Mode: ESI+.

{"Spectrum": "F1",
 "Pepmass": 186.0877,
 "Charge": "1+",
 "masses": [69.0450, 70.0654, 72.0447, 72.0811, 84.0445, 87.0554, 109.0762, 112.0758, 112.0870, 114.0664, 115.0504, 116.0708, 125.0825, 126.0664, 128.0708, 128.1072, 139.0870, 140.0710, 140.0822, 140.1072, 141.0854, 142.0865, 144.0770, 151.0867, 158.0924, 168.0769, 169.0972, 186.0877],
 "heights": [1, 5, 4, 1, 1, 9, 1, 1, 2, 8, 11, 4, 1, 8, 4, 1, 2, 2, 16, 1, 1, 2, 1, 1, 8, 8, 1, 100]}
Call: Tentative composition C7H12N3O3+. It comes off at 0.3 min.
Peak formulas, by exact mass: m/z 186.0877 C7H12N3O3+ precursor; m/z 168.0769 C7H10N3O2+ loss of H2O; m/z 158.0924 C6H12N3O2+ loss of CO; m/z 144.0770 C5H10N3O2+ loss of C2H2O; m/z 140.0822 C6H10N3O+ loss of CH2O2; m/z 128.0708 C6H10NO2+ loss of CH2N2O; m/z 126.0664 C5H8N3O+ loss of C2H4O2; m/z 116.0708 C5H10NO2+ loss of C2H2N2O; m/z 115.0504 C4H7N2O2+ loss of C3H5NO; m/z 114.0664 C4H8N3O+ loss of C3H4O2; m/z 112.0870 C5H10N3+ loss of C2H2O3; m/z 112.0758 C6H10NO+ loss of CH2N2O2; m/z 109.0762 C6H9N2+ loss of CH3NO3; m/z 87.0554 C3H7N2O+ loss of C4H5NO2; m/z 84.0445 C4H6NO+; m/z 72.0811 C4H10N+; m/z 72.0447 C3H6NO+; m/z 70.0654 C4H8N+; m/z 69.0450 C3H5N2+

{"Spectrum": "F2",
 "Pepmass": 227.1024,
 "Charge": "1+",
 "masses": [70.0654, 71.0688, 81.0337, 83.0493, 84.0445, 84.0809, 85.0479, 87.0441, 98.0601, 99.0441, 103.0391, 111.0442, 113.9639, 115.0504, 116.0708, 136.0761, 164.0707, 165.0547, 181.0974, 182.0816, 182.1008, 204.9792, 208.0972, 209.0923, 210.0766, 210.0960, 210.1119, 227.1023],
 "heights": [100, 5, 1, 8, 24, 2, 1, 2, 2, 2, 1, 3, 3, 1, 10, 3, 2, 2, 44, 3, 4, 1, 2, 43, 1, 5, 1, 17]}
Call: Ion formula C10H15N2O4+; adduct and structure open. Class: Carboxylic acids and derivatives. It comes off at 0.5 min.
Peak formulas, by exact mass: m/z 227.1023 C10H15N2O4+ precursor; m/z 209.0923 C10H13N2O3+ loss of H2O; m/z 181.0974 C9H13N2O2+ loss of CH2O2; m/z 116.0708 C5H10NO2+; m/z 84.0445 C4H6NO+; m/z 83.0493 C5H7O+; m/z 70.0654 C4H8N+

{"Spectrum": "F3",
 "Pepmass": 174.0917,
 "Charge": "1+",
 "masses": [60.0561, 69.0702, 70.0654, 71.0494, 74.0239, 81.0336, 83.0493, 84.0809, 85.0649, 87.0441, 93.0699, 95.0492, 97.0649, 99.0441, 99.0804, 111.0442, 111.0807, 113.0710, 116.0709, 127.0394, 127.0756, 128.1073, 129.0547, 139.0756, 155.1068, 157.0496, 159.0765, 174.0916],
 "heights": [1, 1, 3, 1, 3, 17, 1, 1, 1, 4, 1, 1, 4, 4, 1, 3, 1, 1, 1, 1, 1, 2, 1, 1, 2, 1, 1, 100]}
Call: Ion formula C11H12NO+; adduct and structure open. It comes off at 0.6 min.
Peak formulas, by exact mass: m/z 174.0916 C11H12NO+ precursor; m/z 97.0649 C6H9O+ loss of C5H3N; m/z 95.0492 C6H7O+ loss of C5H5N; m/z 93.0699 C7H9+ loss of C4H3NO; m/z 85.0649 C5H9O+ loss of C6H3N; m/z 83.0493 C5H7O+ loss of C6H5N; m/z 81.0336 C5H5O+ loss of C6H7N; m/z 71.0494 C4H7O+; m/z 70.0654 C4H8N+; m/z 69.0702 C5H9+

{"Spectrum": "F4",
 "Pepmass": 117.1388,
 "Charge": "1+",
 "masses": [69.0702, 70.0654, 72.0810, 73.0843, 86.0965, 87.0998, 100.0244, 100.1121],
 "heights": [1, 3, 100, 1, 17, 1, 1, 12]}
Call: Ion formula C6H17N2+; adduct and structure open. Class: Organonitrogen compounds. It comes off at 0.2 min.
Peak formulas, by exact mass: m/z 100.1121 C6H14N+ loss of NH3; m/z 86.0965 C5H12N+ loss of CH5N; m/z 72.0810 C4H10N+ loss of C2H7N

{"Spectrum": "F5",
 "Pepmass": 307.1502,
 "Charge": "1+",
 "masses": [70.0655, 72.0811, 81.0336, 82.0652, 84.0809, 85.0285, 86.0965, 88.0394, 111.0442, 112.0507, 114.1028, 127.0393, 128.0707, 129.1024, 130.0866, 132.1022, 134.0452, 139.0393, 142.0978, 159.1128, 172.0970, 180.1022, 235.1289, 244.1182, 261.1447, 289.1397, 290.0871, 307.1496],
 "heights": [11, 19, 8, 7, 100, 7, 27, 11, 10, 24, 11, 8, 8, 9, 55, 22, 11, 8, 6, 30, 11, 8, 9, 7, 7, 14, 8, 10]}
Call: Formula C12H22N2O7 ([M+H]+), rings plus double bonds: 3. No structure assigned. It comes off at 0.3 min.
Peak formulas, by exact mass: m/z 307.1496 C12H23N2O7+ precursor; m/z 289.1397 C12H21N2O6+ loss of H2O; m/z 261.1447 C11H21N2O5+ loss of CH2O2; m/z 244.1182 C11H18NO5+ loss of CH5NO2; m/z 235.1289 C9H19N2O5+ loss of C3H4O2; m/z 180.1022 C10H14NO2+; m/z 172.0970 C8H14NO3+; m/z 159.1128 C7H15N2O2+; m/z 139.0393 C7H7O3+; m/z 134.0452 C4H8NO4+; m/z 132.1022 C6H14NO2+; m/z 130.0866 C6H12NO2+; m/z 129.1024 C6H13N2O+; m/z 128.0707 C6H10NO2+; m/z 127.0393 C6H7O3+; m/z 111.0442 C6H7O2+; m/z 88.0394 C3H6NO2+; m/z 86.0965 C5H12N+; m/z 85.0285 C4H5O2+; m/z 84.0809 C5H10N+; m/z 82.0652 C5H8N+; m/z 81.0336 C5H5O+; m/z 72.0811 C4H10N+; m/z 70.0655 C4H8N+

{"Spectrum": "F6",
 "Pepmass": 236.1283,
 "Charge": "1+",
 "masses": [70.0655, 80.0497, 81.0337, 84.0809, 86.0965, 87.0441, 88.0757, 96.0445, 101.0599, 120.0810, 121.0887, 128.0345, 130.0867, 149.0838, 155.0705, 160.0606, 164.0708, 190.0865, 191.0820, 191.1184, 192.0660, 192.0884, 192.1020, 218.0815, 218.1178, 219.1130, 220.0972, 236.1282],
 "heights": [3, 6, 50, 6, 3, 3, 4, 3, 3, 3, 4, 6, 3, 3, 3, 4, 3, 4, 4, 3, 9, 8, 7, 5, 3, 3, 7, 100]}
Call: Ion C13H18NO3+, likely [M+H]+ of C13H17NO3; structure open. It comes off at 0.5 min.
Peak formulas, by exact mass: m/z 236.1282 C13H18NO3+ precursor; m/z 220.0972 C12H14NO3+ loss of CH4; m/z 218.1178 C13H16NO2+ loss of H2O; m/z 192.1020 C11H14NO2+ loss of C2H4O; m/z 192.0660 C10H10NO3+ loss of C3H8; m/z 190.0865 C11H12NO2+ loss of C2H6O; m/z 164.0708 C9H10NO2+ loss of C4H8O; m/z 155.0705 C8H11O3+ loss of C5H7N; m/z 130.0867 C6H12NO2+; m/z 128.0345 C5H6NO3+; m/z 120.0810 C8H10N+; m/z 101.0599 C5H9O2+; m/z 96.0445 C5H6NO+; m/z 88.0757 C4H10NO+; m/z 87.0441 C4H7O2+; m/z 86.0965 C5H12N+; m/z 84.0809 C5H10N+; m/z 81.0337 C5H5O+; m/z 80.0497 C5H6N+; m/z 70.0655 C4H8N+

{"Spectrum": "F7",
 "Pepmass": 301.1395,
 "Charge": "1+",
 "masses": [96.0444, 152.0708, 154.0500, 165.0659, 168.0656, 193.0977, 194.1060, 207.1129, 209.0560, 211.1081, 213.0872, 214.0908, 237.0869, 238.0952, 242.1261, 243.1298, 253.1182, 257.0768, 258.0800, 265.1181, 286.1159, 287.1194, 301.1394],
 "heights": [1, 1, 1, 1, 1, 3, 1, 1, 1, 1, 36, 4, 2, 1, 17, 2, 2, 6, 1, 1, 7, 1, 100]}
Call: Ion C13H21N2O6+, likely [M+H]+ of C13H20N2O6; structure open. Class: Carboxylic acids and derivatives. It comes off at 0.4 min.
Possible structures for C13H20N2O6 [M+H]+ (probability): COC1=C(NC=CCO)CC(O)(CO)CC1=NCC(=O)O (in silico) 0.08; CC=CNC1=C(OC)C(=NCC(=O)O)C(O)C(O)(CO)C1 (in silico) 0.03; something else 0.89
Peak formulas, by exact mass: m/z 301.1394 C13H21N2O6+ precursor; m/z 286.1159 C12H18N2O6+•; m/z 257.0768 C10H13N2O6+ loss of C3H8; m/z 253.1182 C12H17N2O4+ loss of CH4O2; m/z 242.1261 C11H18N2O4+•; m/z 237.0869 C11H13N2O4+ loss of C2H8O2; m/z 213.0872 C9H13N2O4+ loss of C4H8O2; m/z 193.0977 C10H13N2O2+

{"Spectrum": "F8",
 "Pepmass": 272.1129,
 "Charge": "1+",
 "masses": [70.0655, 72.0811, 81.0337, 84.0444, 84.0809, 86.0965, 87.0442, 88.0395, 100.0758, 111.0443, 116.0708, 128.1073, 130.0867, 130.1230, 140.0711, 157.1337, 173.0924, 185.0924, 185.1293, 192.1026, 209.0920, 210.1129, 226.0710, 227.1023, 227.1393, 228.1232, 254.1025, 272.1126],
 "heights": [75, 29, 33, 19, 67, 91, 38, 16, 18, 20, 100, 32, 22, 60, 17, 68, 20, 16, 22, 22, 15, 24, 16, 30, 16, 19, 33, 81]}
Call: Ion C12H18NO6+, likely [M+H]+ of C12H17NO6; structure open. It comes off at 0.5 min.
Peak formulas, by exact mass: m/z 272.1126 C12H18NO6+ precursor; m/z 254.1025 C12H16NO5+ loss of H2O; m/z 228.1232 C11H18NO4+ loss of CO2; m/z 226.0710 C10H12NO5+ loss of C2H6O; m/z 210.1129 C11H16NO3+ loss of CH2O3; m/z 192.1026 C11H14NO2+ loss of CH4O4; m/z 140.0711 C7H10NO2+; m/z 130.0867 C6H12NO2+; m/z 128.1073 C7H14NO+; m/z 116.0708 C5H10NO2+; m/z 111.0443 C6H7O2+; m/z 100.0758 C5H10NO+; m/z 88.0395 C3H6NO2+; m/z 87.0442 C4H7O2+; m/z 86.0965 C5H12N+; m/z 84.0809 C5H10N+; m/z 84.0444 C4H6NO+; m/z 81.0337 C5H5O+; m/z 72.0811 C4H10N+; m/z 70.0655 C4H8N+

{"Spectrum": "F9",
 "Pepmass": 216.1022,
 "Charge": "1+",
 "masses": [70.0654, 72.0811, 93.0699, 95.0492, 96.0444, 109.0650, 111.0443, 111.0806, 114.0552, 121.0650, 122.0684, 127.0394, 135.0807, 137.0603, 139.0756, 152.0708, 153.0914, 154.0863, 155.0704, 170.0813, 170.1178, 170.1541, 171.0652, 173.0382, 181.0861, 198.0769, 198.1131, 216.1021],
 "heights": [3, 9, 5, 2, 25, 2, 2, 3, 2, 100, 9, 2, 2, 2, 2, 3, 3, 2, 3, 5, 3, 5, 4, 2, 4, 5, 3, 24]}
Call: Ion formula C13H14NO2+; adduct and structure open. It comes off at 0.9 min.
Peak formulas, by exact mass: m/z 216.1021 C13H14NO2+ precursor; m/z 121.0650 C8H9O+ loss of C5H5NO; m/z 96.0444 C5H6NO+; m/z 93.0699 C7H9+

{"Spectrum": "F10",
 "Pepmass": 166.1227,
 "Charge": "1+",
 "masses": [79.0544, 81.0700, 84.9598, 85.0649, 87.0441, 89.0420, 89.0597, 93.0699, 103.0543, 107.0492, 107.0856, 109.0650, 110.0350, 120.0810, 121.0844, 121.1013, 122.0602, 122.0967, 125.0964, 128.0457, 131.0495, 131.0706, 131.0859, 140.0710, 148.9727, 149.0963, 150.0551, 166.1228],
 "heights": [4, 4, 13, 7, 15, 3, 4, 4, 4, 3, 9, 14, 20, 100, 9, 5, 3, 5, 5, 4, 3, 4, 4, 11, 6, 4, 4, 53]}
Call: Ion formula C10H16NO+; adduct and structure open. It comes off at 0.5 min.
Peak formulas, by exact mass: m/z 166.1228 C10H16NO+ precursor; m/z 125.0964 C8H13O+ loss of C2H3N; m/z 122.0967 C8H12N+ loss of C2H4O; m/z 121.1013 C9H13+ loss of CH3NO; m/z 120.0810 C8H10N+ loss of C2H6O; m/z 109.0650 C7H9O+ loss of C3H7N; m/z 107.0856 C8H11+ loss of C2H5NO; m/z 85.0649 C5H9O+ loss of C5H7N

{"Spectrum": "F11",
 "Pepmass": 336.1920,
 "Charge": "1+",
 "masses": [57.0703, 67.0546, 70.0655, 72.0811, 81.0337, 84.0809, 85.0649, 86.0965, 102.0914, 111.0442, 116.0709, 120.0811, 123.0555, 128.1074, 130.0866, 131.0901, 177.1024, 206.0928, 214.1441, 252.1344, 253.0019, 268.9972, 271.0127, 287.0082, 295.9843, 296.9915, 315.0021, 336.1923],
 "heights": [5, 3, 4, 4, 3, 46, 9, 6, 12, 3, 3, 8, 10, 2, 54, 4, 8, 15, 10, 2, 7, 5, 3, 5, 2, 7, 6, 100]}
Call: Ion formula C17H26N3O4+; adduct and structure open. It comes off at 0.9 min.
Peak formulas, by exact mass: m/z 336.1923 C17H26N3O4+ precursor; m/z 252.1344 C12H18N3O3+ loss of C5H8O; m/z 214.1441 C11H20NO3+; m/z 206.0928 C10H12N3O2+; m/z 177.1024 C10H13N2O+; m/z 130.0866 C6H12NO2+; m/z 128.1074 C7H14NO+; m/z 123.0555 C6H7N2O+; m/z 120.0811 C8H10N+; m/z 116.0709 C5H10NO2+; m/z 111.0442 C6H7O2+; m/z 102.0914 C5H12NO+; m/z 86.0965 C5H12N+; m/z 85.0649 C5H9O+; m/z 84.0809 C5H10N+; m/z 81.0337 C5H5O+; m/z 72.0811 C4H10N+; m/z 70.0655 C4H8N+; m/z 67.0546 C5H7+; m/z 57.0703 C4H9+

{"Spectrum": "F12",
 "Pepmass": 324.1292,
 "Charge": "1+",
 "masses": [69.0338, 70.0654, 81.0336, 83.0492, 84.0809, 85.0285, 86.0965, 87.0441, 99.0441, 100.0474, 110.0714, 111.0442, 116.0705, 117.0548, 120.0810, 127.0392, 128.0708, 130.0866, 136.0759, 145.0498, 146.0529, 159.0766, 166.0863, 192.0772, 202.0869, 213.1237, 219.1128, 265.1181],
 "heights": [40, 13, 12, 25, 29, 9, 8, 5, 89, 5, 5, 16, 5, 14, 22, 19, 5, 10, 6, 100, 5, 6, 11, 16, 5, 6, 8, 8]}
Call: Ion formula C12H22NO9+; adduct and structure open. It comes off at 0.5 min.
Peak formulas, by exact mass: m/z 166.0863 C9H12NO2+; m/z 145.0498 C6H9O4+; m/z 127.0392 C6H7O3+; m/z 117.0548 C5H9O3+; m/z 111.0442 C6H7O2+; m/z 99.0441 C5H7O2+; m/z 87.0441 C4H7O2+; m/z 85.0285 C4H5O2+; m/z 83.0492 C5H7O+; m/z 81.0336 C5H5O+; m/z 69.0338 C4H5O+

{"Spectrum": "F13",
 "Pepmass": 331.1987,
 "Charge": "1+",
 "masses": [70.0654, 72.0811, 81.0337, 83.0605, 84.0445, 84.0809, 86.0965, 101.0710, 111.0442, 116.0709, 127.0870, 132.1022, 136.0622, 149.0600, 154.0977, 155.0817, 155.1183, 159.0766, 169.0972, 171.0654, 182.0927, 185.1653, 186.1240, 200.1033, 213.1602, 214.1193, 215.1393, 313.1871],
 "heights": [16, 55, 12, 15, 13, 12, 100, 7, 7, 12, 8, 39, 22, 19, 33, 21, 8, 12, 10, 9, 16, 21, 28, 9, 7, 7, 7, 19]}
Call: Ion C14H27N4O5+, likely [M+H]+ of C14H26N4O5; structure open. It comes off at 0.9 min.
Peak formulas, by exact mass: m/z 313.1871 C14H25N4O4+ loss of H2O; m/z 215.1393 C10H19N2O3+; m/z 214.1193 C9H16N3O3+; m/z 213.1602 C11H21N2O2+; m/z 200.1033 C8H14N3O3+; m/z 186.1240 C8H16N3O2+; m/z 185.1653 C10H21N2O+; m/z 182.0927 C8H12N3O2+; m/z 171.0654 C8H11O4+; m/z 169.0972 C8H13N2O2+; m/z 159.0766 C6H11N2O3+; m/z 155.1183 C8H15N2O+; m/z 155.0817 C7H11N2O2+; m/z 154.0977 C7H12N3O+; m/z 149.0600 C9H9O2+; m/z 132.1022 C6H14NO2+; m/z 127.0870 C6H11N2O+; m/z 116.0709 C5H10NO2+; m/z 111.0442 C6H7O2+; m/z 101.0710 C4H9N2O+; m/z 86.0965 C5H12N+; m/z 84.0809 C5H10N+; m/z 84.0445 C4H6NO+; m/z 83.0605 C4H7N2+; m/z 81.0337 C5H5O+; m/z 72.0811 C4H10N+; m/z 70.0654 C4H8N+

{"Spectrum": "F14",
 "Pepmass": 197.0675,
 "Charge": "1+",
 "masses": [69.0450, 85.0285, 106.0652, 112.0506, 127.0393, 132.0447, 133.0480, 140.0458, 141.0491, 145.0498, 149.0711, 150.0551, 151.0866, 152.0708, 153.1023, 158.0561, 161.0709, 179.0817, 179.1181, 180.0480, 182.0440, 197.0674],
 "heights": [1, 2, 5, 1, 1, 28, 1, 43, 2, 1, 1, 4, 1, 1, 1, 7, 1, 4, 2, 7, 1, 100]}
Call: Ion C7H9N4O3+, likely [M+H]+ of C7H8N4O3; structure open. It comes off at 0.9 min.
Possible structures for C7H8N4O3 [M+H]+ (probability): 1,7-dimethyluric acid, Cn1c(=O)[nH]c2[nH]c(=O)n(C)c2c1=O 0.36; 1,9-dimethyluric acid, Cn1c(=O)[nH]c2c([nH]c(=O)n2C)c1=O 0.04; 1,3-dimethyluric acid, Cn1c(=O)c2[nH]c(=O)[nH]c2n(C)c1=O 0.04; something else 0.56
Peak formulas, by exact mass: m/z 197.0674 C7H9N4O3+ precursor; m/z 158.0561 C5H8N3O3+ loss of C2HN; m/z 140.0458 C5H6N3O2+ loss of C2H3NO

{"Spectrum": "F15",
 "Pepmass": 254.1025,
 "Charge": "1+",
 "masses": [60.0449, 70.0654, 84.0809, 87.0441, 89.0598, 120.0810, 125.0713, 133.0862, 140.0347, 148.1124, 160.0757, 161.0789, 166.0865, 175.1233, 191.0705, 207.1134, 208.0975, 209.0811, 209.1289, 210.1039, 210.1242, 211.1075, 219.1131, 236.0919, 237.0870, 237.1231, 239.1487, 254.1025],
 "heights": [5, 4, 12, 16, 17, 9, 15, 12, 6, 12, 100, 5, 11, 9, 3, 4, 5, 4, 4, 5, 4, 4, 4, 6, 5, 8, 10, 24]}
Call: Ion C12H16NO5+, likely [M+H]+ of C12H15NO5; structure open. It comes off at 0.9 min.
Peak formulas, by exact mass: m/z 254.1025 C12H16NO5+ precursor; m/z 236.0919 C12H14NO4+ loss of H2O; m/z 209.0811 C11H13O4+ loss of CH3NO; m/z 208.0975 C11H14NO3+ loss of CH2O2; m/z 166.0865 C9H12NO2+ loss of C3H4O3; m/z 160.0757 C10H10NO+ loss of C2H6O4; m/z 148.1124 C10H14N+; m/z 140.0347 C6H6NO3+; m/z 133.0862 C6H13O3+; m/z 120.0810 C8H10N+; m/z 89.0598 C4H9O2+; m/z 87.0441 C4H7O2+; m/z 84.0809 C5H10N+; m/z 70.0654 C4H8N+; m/z 60.0449 C2H6NO+

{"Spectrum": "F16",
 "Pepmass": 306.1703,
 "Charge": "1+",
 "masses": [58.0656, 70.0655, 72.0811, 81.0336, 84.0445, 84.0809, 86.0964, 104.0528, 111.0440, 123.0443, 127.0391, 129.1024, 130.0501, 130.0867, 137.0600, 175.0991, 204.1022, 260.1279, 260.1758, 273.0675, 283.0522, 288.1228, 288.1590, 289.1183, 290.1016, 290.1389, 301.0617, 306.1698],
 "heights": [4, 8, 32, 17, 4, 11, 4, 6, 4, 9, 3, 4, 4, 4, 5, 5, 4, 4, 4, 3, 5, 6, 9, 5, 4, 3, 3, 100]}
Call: Tentative composition C17H24NO4+. It comes off at 0.9 min.
Peak formulas, by exact mass: m/z 306.1698 C17H24NO4+ precursor; m/z 290.1389 C16H20NO4+ loss of CH4; m/z 288.1590 C17H22NO3+ loss of H2O; m/z 260.1279 C15H18NO3+ loss of C2H6O; m/z 204.1022 C12H14NO2+; m/z 175.0991 C11H13NO+•; m/z 137.0600 C8H9O2+; m/z 130.0867 C6H12NO2+; m/z 130.0501 C5H8NO3+; m/z 127.0391 C6H7O3+; m/z 123.0443 C7H7O2+; m/z 111.0440 C6H7O2+; m/z 86.0964 C5H12N+; m/z 84.0809 C5H10N+; m/z 84.0445 C4H6NO+; m/z 81.0336 C5H5O+; m/z 72.0811 C4H10N+; m/z 70.0655 C4H8N+; m/z 58.0656 C3H8N+

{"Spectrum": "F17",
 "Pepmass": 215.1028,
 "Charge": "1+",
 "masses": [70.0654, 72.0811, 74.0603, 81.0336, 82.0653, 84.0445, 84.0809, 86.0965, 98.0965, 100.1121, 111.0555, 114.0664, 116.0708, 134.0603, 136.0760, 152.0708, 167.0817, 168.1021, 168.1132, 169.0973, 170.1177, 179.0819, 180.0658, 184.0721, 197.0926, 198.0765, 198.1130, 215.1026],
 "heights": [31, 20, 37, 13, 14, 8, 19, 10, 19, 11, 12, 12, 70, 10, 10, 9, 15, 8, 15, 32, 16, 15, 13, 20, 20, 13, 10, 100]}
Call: Ion C9H15N2O4+, likely [M+H]+ of C9H14N2O4; structure open. Class: Carboxylic acids and derivatives. It comes off at 0.3 min.
Peak formulas, by exact mass: m/z 215.1026 C9H15N2O4+ precursor; m/z 198.0765 C9H12NO4+ loss of NH3; m/z 197.0926 C9H13N2O3+ loss of H2O; m/z 180.0658 C9H10NO3+ loss of H2O + NH3; m/z 179.0819 C9H11N2O2+ loss of 2 H2O; m/z 169.0973 C8H13N2O2+ loss of CH2O2; m/z 167.0817 C8H11N2O2+ loss of CH4O2; m/z 152.0708 C8H10NO2+ loss of CH5NO2; m/z 136.0760 C8H10NO+ loss of CH5NO3; m/z 134.0603 C8H8NO+ loss of CH7NO3; m/z 116.0708 C5H10NO2+ loss of C4H5NO2; m/z 111.0555 C5H7N2O+; m/z 100.1121 C6H14N+; m/z 98.0965 C6H12N+; m/z 86.0965 C5H12N+; m/z 84.0809 C5H10N+; m/z 84.0445 C4H6NO+; m/z 82.0653 C5H8N+; m/z 81.0336 C5H5O+; m/z 74.0603 C3H8NO+; m/z 72.0811 C4H10N+; m/z 70.0654 C4H8N+

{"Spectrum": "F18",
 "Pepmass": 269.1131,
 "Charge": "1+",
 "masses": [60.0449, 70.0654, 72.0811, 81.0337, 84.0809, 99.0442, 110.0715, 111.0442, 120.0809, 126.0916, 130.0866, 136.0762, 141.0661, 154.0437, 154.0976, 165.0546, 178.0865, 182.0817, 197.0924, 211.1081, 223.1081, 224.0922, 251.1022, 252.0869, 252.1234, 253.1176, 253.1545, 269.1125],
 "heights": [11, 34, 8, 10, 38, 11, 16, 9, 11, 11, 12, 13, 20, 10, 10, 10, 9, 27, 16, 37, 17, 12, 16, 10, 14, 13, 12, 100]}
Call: Ion formula C12H17N2O5+; adduct and structure open. Class: Carboxylic acids and derivatives. It comes off at 0.4 min.
Peak formulas, by exact mass: m/z 269.1125 C12H17N2O5+ precursor; m/z 252.0869 C12H14NO5+ loss of NH3; m/z 251.1022 C12H15N2O4+ loss of H2O; m/z 224.0922 C11H14NO4+ loss of CH3NO; m/z 223.1081 C11H15N2O3+ loss of CH2O2; m/z 211.1081 C10H15N2O3+ loss of C2H2O2; m/z 197.0924 C9H13N2O3+ loss of C3H4O2; m/z 182.0817 C9H12NO3+ loss of C3H5NO2; m/z 178.0865 C10H12NO2+ loss of C2H5NO3; m/z 165.0546 C9H9O3+; m/z 141.0661 C6H9N2O2+; m/z 136.0762 C8H10NO+; m/z 130.0866 C6H12NO2+; m/z 126.0916 C7H12NO+; m/z 120.0809 C8H10N+; m/z 111.0442 C6H7O2+; m/z 99.0442 C5H7O2+; m/z 84.0809 C5H10N+; m/z 81.0337 C5H5O+; m/z 72.0811 C4H10N+; m/z 70.0654 C4H8N+; m/z 60.0449 C2H6NO+

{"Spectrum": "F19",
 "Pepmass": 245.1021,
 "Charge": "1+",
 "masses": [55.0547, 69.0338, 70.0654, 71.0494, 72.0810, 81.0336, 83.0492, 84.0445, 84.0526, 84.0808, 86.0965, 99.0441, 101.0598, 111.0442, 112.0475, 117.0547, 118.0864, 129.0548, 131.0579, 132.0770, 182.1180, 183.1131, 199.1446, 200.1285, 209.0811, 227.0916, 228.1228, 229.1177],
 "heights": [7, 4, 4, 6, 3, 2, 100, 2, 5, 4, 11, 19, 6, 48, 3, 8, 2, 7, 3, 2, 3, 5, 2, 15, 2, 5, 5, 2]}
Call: C11H17O6+ fits the precursor and fragments; [M+H]+ of C11H16O6. Structure not assigned. It comes off at 0.4 min.
Peak formulas, by exact mass: m/z 227.0916 C11H15O5+ loss of H2O; m/z 129.0548 C6H9O3+; m/z 117.0547 C5H9O3+; m/z 111.0442 C6H7O2+; m/z 101.0598 C5H9O2+; m/z 99.0441 C5H7O2+; m/z 83.0492 C5H7O+; m/z 71.0494 C4H7O+; m/z 69.0338 C4H5O+; m/z 55.0547 C4H7+

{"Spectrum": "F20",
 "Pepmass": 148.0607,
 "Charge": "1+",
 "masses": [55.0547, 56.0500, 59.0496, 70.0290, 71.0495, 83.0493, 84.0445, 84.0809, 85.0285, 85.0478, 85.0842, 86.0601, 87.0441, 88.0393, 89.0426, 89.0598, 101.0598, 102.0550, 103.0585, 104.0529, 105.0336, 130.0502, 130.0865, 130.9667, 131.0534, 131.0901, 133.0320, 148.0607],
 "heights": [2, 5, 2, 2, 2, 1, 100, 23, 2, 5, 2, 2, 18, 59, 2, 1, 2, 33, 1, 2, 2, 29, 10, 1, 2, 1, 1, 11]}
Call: Ion C5H10NO4+, likely [M+H]+ of C5H9NO4; structure open. Class: Carboxylic acids and derivatives. It comes off at 0.5 min.
Possible structures for C5H9NO4 [M+H]+ (probability): glutamic acid, NC(CCC(=O)O)C(=O)O 0.50; CC(N)(CC(=O)O)C(=O)O 0.08; 3-Aminopentanedioic acid, NC(CC(=O)O)CC(=O)O 0.07; N-methyl-d-aspartic acid, CNC(CC(=O)O)C(=O)O 0.03; something else 0.32
Peak formulas, by exact mass: m/z 148.0607 C5H10NO4+ precursor; m/z 130.0502 C5H8NO3+ loss of H2O; m/z 102.0550 C4H8NO2+ loss of CH2O2; m/z 88.0393 C3H6NO2+ loss of C2H4O2; m/z 87.0441 C4H7O2+ loss of CH3NO2; m/z 84.0445 C4H6NO+ loss of CH2O2 + H2O; m/z 56.0500 C3H6N+ loss of C2H4O4

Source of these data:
Source: Homo sapiens
Mass spectrometer: Q Exactive
Study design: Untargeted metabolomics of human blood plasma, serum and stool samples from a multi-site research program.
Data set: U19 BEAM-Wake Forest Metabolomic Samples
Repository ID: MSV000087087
